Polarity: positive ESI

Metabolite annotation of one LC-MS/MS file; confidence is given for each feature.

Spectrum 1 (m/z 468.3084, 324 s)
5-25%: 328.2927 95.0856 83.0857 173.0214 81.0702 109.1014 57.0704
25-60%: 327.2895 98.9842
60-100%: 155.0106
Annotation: lysophosphatidylethanolamine; LPE 17:0; C22H46NO7P; [M+H]+.
Peak formulas, by exact mass: 327.2895: C20H39O3+ (C2H8NO4P lost); 173.0214: C3H10O6P+; 155.0106: C3H8O5P+; 109.1014: C8H13+; 98.9842: H4O4P+; 95.0856: C7H11+; 83.0857: C6H11+; 81.0702: C6H9+; 57.0704: C4H9+

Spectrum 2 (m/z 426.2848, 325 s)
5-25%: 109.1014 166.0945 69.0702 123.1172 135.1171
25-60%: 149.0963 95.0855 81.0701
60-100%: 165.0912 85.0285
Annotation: [M+H]+ of CAR 16:3;O2, C23H39NO6 (rule-based lipid annotation). Only the carbons, unsaturation and extra oxygens of the chain are known.
Peak formulas, by exact mass: 165.0912: C10H13O2+; 149.0963: C10H13O+; 135.1171: C10H15+; 123.1172: C9H15+; 109.1014: C8H13+; 95.0855: C7H11+; 85.0285: C4H5O2+; 81.0701: C6H9+; 69.0702: C5H9+

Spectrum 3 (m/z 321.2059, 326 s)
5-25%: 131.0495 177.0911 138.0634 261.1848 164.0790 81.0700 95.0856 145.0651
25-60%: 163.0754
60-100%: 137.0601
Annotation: Composition C19H29O4+; not identified further.
Peak formulas, by exact mass: 261.1848: C17H25O2+ (C2H4O2 lost); 177.0911: C11H13O2+ (C8H16O2 lost); 163.0754: C10H11O2+ (C9H18O2 lost); 145.0651: C10H9O+ (C9H20O3 lost); 137.0601: C8H9O2+ (C11H20O2 lost); 131.0495: C9H7O+ (C10H22O3 lost); 95.0856: C7H11+; 81.0700: C6H9+
